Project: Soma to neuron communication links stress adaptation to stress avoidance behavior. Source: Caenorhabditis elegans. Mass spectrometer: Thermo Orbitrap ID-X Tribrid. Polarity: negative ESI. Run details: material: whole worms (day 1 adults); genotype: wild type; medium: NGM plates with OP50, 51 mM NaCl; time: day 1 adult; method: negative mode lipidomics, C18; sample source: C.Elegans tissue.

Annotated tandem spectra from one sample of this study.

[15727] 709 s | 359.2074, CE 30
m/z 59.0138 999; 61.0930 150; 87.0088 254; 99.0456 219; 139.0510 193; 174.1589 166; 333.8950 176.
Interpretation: Composition C18H31O7-; not identified further. Estimated probability 0.96.
Fragment ions: m/z 99.0456 C5H7O2-; m/z 87.0088 C3H3O3-; m/z 59.0138 C2H3O2-

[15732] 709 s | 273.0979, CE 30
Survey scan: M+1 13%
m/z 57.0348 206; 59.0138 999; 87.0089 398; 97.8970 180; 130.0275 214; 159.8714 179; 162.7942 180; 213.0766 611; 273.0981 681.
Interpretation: Composition C12H17O7-; not identified further. Estimated probability 0.99.
Fragment ions: m/z 273.0981 C12H17O7- (precursor); m/z 213.0766 C10H13O5- (loss of C2H4O2); m/z 87.0089 C3H3O3- (loss of C9H14O4); m/z 59.0138 C2H3O2-; m/z 57.0348 C3H5O-

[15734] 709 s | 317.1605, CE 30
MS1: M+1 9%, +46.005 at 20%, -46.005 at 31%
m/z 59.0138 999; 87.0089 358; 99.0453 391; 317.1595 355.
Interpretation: Composition C15H25O7-; not identified further. Estimated probability 0.95.
Fragment ions: m/z 317.1595 C15H25O7- (precursor); m/z 99.0453 C5H7O2-; m/z 87.0089 C3H3O3-; m/z 59.0138 C2H3O2-

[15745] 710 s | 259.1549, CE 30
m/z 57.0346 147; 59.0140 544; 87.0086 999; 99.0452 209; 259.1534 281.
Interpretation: Composition C13H23O5-; not identified further. Estimated probability 1.00.
Fragment ions: m/z 259.1534 C13H23O5- (precursor); m/z 99.0452 C5H7O2- (loss of C8H16O3); m/z 87.0086 C3H3O3- (loss of C10H20O2); m/z 59.0140 C2H3O2-; m/z 57.0346 C3H5O-

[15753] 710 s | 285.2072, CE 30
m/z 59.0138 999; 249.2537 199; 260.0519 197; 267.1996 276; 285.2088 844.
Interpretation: Composition C16H29O4-; not identified further. Estimated probability 0.94.
Fragment ions: m/z 285.2088 C16H29O4- (precursor); m/z 59.0138 C2H3O2-

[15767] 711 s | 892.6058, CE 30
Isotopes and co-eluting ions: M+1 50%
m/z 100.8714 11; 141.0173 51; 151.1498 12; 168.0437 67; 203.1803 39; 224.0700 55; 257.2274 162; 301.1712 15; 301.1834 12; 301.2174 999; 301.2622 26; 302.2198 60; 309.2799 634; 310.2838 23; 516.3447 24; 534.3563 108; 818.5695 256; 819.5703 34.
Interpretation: Head-group and chain ions give phosphatidylcholine: PC 20:1_20:5, C48H84NO8P, [M+CH3COO]-.
Fragment ions: m/z 818.5695 C47H81NO8P- (loss of C3H6O2); m/z 534.3563 C27H53NO7P-; m/z 309.2799 C20H37O2-; m/z 301.2174 C20H29O2-; m/z 257.2274 C19H29-; m/z 224.0700 C7H15NO5P-; m/z 168.0437 C4H11NO4P-

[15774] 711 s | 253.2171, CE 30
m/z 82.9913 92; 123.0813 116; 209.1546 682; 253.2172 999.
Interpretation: Composition C16H29O2-; not identified further. Possibly formed in the source. Estimated probability 1.00.
Fragment ions: m/z 253.2172 C16H29O2- (precursor); m/z 209.1546 C13H21O2- (loss of C3H8); m/z 123.0813 C8H11O- (loss of C8H18O)

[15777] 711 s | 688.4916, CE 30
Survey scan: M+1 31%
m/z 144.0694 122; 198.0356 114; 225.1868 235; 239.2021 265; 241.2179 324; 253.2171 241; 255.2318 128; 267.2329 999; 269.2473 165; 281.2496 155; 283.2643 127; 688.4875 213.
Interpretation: C37H71NO8P-; most likely C37H72NO8P as [M-H]-. No structure assigned. Estimated probability 0.92.
Fragment ions: m/z 688.4875 C37H71NO8P- (precursor); m/z 283.2643 C18H35O2-; m/z 281.2496 C18H33O2-; m/z 267.2329 C17H31O2-; m/z 253.2171 C16H29O2-; m/z 241.2179 C15H29O2-; m/z 239.2021 C15H27O2-; m/z 225.1868 C14H25O2-

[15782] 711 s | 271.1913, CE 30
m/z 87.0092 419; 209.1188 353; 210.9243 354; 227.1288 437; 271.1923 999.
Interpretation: Composition C15H27O4-; not identified further. Estimated probability 0.96.
Fragment ions: m/z 271.1923 C15H27O4- (precursor); m/z 227.1288 C12H19O4- (loss of C3H8); m/z 209.1188 C12H17O3- (loss of C3H10O); m/z 87.0092 C3H3O3- (loss of C12H24O)

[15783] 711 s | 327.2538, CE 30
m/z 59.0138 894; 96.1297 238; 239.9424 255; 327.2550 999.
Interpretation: Composition C19H35O4-; not identified further. Estimated probability 0.95.
Fragment ions: m/z 327.2550 C19H35O4- (precursor); m/z 59.0138 C2H3O2-

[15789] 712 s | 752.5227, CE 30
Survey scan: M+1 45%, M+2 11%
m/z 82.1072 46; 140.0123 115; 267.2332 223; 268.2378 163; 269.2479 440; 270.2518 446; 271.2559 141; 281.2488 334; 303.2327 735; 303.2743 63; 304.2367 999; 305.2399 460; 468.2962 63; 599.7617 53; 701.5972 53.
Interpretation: Level 3: PE 17:0_20:4 | C42H76NO8P | [M-H]-.
Fragment ions: m/z 303.2327 C20H31O2-; m/z 281.2488 C18H33O2-; m/z 269.2479 C17H33O2-; m/z 267.2332 C17H31O2-; m/z 140.0123 C2H7NO4P-

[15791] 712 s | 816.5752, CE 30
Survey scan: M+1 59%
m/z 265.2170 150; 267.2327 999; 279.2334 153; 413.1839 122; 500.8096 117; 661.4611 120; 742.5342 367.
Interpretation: C44H83NO10P-; most likely C42H80NO8P as [M+CH3COO]-. No structure assigned. Likely class: Glycerophospholipids. Estimated probability 0.97.
Fragment ions: m/z 279.2334 C18H31O2-; m/z 267.2327 C17H31O2-; m/z 265.2170 C17H29O2-

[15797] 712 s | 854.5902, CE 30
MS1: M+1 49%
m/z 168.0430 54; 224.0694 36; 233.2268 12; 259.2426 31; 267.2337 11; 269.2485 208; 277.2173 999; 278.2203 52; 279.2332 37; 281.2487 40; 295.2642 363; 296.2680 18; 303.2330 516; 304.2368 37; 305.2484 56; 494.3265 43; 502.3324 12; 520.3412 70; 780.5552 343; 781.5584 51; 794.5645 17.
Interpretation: [M+CH3COO]- of PC 37:4, C45H82NO8P (rule-based lipid annotation).
Fragment ions: m/z 780.5552 C44H79NO8P- (loss of C3H6O2); m/z 520.3412 C26H51NO7P-; m/z 494.3265 C24H49NO7P-; m/z 305.2484 C20H33O2-; m/z 303.2330 C20H31O2-; m/z 295.2642 C19H35O2-; m/z 277.2173 C18H29O2-; m/z 269.2485 C17H33O2-; m/z 168.0430 C4H11NO4P-

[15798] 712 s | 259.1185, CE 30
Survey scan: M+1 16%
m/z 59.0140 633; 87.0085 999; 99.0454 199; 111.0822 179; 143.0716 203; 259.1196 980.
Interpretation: Composition C12H19O6-; not identified further. Estimated probability 1.00.
Fragment ions: m/z 259.1196 C12H19O6- (precursor); m/z 143.0716 C7H11O3- (loss of C5H8O3); m/z 111.0822 C7H11O- (loss of C5H8O5); m/z 99.0454 C5H7O2- (loss of C7H12O4); m/z 87.0085 C3H3O3- (loss of C9H16O3); m/z 59.0140 C2H3O2-

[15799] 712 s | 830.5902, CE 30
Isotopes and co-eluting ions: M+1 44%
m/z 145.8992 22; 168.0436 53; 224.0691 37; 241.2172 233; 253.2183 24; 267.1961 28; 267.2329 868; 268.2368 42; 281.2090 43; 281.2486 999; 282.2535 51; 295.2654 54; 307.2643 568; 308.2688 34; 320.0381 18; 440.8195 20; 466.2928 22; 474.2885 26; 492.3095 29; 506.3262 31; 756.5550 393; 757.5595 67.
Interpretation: phosphatidylcholine; PC 17:1_18:1; C43H82NO8P; [M+CH3COO]-. Double-bond positions are not determined.
Fragment ions: m/z 756.5550 C42H79NO8P- (loss of C3H6O2); m/z 307.2643 C20H35O2-; m/z 281.2486 C18H33O2-; m/z 267.2329 C17H31O2-; m/z 241.2172 C15H29O2-; m/z 168.0436 C4H11NO4P-

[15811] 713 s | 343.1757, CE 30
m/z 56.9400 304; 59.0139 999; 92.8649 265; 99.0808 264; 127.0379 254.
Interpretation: Composition C17H27O7-; not identified further. Estimated probability 0.93.
Fragment ions: m/z 99.0808 C6H11O-; m/z 59.0139 C2H3O2-

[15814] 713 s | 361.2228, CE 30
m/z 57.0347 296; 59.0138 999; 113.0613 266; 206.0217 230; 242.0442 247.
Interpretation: Composition C18H33O7-; not identified further. Estimated probability 0.98.
Fragment ions: m/z 113.0613 C6H9O2-; m/z 59.0138 C2H3O2-; m/z 57.0347 C3H5O-

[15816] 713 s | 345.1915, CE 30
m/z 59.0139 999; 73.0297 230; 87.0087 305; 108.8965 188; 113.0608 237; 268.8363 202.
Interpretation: Composition C17H29O7-; not identified further. Estimated probability 0.98.
Fragment ions: m/z 113.0608 C6H9O2-; m/z 87.0087 C3H3O3-; m/z 73.0297 C3H5O2-; m/z 59.0139 C2H3O2-

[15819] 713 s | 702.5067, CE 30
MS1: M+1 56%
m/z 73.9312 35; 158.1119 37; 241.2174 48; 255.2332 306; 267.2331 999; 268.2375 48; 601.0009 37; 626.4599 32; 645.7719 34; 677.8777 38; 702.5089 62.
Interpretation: C38H73NO8P-; most likely C38H74NO8P as [M-H]-. No structure assigned. Estimated probability 0.96.
Fragment ions: m/z 702.5089 C38H73NO8P- (precursor); m/z 267.2331 C17H31O2-; m/z 255.2332 C16H31O2-; m/z 241.2174 C15H29O2-

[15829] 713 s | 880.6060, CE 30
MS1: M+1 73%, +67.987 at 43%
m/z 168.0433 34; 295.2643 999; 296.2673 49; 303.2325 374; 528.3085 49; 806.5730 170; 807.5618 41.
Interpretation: Lipid: PC 19:1_20:4 (C47H84NO8P, [M+CH3COO]-). Double-bond positions are not determined.
Fragment ions: m/z 528.3085 C27H47NO7P-; m/z 303.2325 C20H31O2-; m/z 295.2643 C19H35O2-
